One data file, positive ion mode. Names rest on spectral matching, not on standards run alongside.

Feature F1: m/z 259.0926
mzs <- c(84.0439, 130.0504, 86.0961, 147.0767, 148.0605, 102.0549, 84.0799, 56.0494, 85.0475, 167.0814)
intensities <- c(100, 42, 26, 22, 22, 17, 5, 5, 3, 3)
ion <- c("C4H6NO+", "C5H8NO3+", "C5H12N+", "C5H11N2O3+", "C5H10NO4+", "C4H8NO2+", "C5H10N+", "C3H6N+", NA, NA)
Annotation: Ion formula C10H15N2O6+; adduct and structure open. Likely class: Carboxylic acids and derivatives. It comes off at 136 s.
Candidates, with the chance of each: 0.16 PyroGlu-Glu, O=C(O)CCC(NC(=O)C1CCC(=O)N1)C(=O)O as [M+H]+; 0.05 Glu-glu, NC(CCC(=O)O)C(=O)NC(CCC(=O)O)C(=O)O as [M+H-H2O]+; 0.79 not listed

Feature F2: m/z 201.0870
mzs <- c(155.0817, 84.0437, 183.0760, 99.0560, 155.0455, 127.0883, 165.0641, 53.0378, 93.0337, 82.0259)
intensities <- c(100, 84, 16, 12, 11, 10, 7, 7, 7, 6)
ion <- c("C7H11N2O2+ (CH2O2 lost)", "C4H6NO+", "C8H11N2O3+ (H2O lost)", "C4H7N2O+", "C6H7N2O3+ (C2H6O lost)", NA, NA, "C4H5+", "C6H5O+", NA)
Annotation: C8H13N2O4+; most likely C8H12N2O4 as [M+H]+. No structure assigned. Likely class: Carboxylic acids and derivatives. It comes off at 138 s.

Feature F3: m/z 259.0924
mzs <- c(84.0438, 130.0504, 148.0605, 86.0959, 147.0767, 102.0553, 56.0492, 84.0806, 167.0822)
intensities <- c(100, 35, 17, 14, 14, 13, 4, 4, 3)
ion <- c("C4H6NO+", "C5H8NO3+", "C5H10NO4+", "C5H12N+", "C5H11N2O3+", "C4H8NO2+", NA, NA, NA)
Annotation: Ion formula C10H15N2O6+; adduct and structure open. Likely class: Carboxylic acids and derivatives. It comes off at 136 s.
Candidates, with the chance of each: 0.16 PyroGlu-Glu, O=C(O)CCC(NC(=O)C1CCC(=O)N1)C(=O)O as [M+H]+; 0.05 Glu-glu, NC(CCC(=O)O)C(=O)NC(CCC(=O)O)C(=O)O as [M+H-H2O]+; 0.79 not listed

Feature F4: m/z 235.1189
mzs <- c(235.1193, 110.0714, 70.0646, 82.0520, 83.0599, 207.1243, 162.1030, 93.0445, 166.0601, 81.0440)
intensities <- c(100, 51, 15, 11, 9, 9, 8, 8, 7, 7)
ion <- c("precursor", "C5H8N3+", "C4H8N+", NA, "C4H7N2+", "C10H15N4O+ (CO lost)", "C9H12N3+ (C2H3NO2 lost)", "C5H5N2+", NA, "C4H5N2+")
Annotation: Cyclo(his-pro), C11H14N4O2, [M+H]+, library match (level 2). SMILES O=C1NC(Cc2cnc[nH]2)C(=O)N2CCCC12 Stereochemistry is not determined. (Organic acids and derivatives / Carboxylic acids and derivatives). It comes off at 130 s.

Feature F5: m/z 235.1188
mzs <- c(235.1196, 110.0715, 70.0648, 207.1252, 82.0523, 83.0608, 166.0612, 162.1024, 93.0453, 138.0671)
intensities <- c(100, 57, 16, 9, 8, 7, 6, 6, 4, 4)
ion <- c("precursor", "C5H8N3+", "C4H8N+", "C10H15N4O+ (CO lost)", NA, "C4H7N2+", "C7H8N3O2+ (C4H7N lost)", "C9H12N3+ (C2H3NO2 lost)", "C5H5N2+", "C6H8N3O+ (C5H7NO lost)")
Annotation: Putatively Cyclo(his-pro) (C11H14N4O2, [M+H]+): O=C1NC(Cc2cnc[nH]2)C(=O)N2CCCC12 Regioisomers cannot be ruled out by MS2. Belongs to Organic acids and derivatives > Carboxylic acids and derivatives. It comes off at 130 s.

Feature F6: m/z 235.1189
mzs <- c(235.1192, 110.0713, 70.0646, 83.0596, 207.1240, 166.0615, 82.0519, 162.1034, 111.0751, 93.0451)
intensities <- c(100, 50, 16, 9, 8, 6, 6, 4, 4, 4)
ion <- c("precursor", "C5H8N3+", "C4H8N+", "C4H7N2+", "C10H15N4O+ (CO lost)", "C7H8N3O2+ (C4H7N lost)", NA, "C9H12N3+ (C2H3NO2 lost)", NA, "C5H5N2+")
Annotation: Neutral formula C11H14N4O2 ([M+H]+); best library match Cyclo(his-pro), SMILES O=C1NC(Cc2cnc[nH]2)C(=O)N2CCCC12. Belongs to Organic acids and derivatives > Carboxylic acids and derivatives. It comes off at 131 s.

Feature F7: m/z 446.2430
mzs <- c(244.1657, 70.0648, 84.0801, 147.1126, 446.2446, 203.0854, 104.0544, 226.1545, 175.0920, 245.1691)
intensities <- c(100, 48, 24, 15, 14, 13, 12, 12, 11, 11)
ion <- c("C11H22N3O3+", "C4H8N+", "C5H10N+", "C6H15N2O2+", "precursor", NA, NA, "C11H20N3O2+", NA, NA)
Annotation: C19H36N5O5S+; most likely C19H35N5O5S as [M+H]+. No structure assigned. Likely class: Polypeptides. It comes off at 140 s.
Candidates for C19H35N5O5S [M+H]+, with the chance of each: 0.23 CSCCC(N)C(=O)NC(C)C(=O)N1CCCC1C(=O)NC(CCCCN)C(=O)O (in silico); 0.77 not listed

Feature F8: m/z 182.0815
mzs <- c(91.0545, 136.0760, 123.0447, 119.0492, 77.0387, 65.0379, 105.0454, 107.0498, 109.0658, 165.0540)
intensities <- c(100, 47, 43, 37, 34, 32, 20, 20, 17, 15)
ion <- c("C7H7+ (C2H5NO3 lost)", "C8H10NO+ (CH2O2 lost)", "C7H7O2+ (C2H5NO lost)", "C8H7O+ (CH5NO2 lost)", "C6H5+", "C5H5+", NA, "C7H7O+ (C2H5NO2 lost)", "C7H9O+ (C2H3NO2 lost)", "C9H9O3+ (NH3 lost)")
Annotation: Level 3: C9H11NO3 | [M+H]+ | Tyrosine or isomer | NC(Cc1ccc(O)cc1)C(=O)O Alternative with the same formula: 3-Hydroxyphenylalanine (NC(Cc1cccc(O)c1)C(=O)O). Belongs to Organic acids and derivatives / Carboxylic acids and derivatives. It comes off at 135 s.

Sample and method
Source: Pseudomonas aeruginosa
MS platform: timsTOF Pro
Sample metadata: time: grown to OD600 about 2; method: reversed-phase C18 LC-MS, ESI positive, timsTOF Pro; strain: isolate F1959; medium: LB medium; material: bacterial cell pellet; extract: methanol
Dataset: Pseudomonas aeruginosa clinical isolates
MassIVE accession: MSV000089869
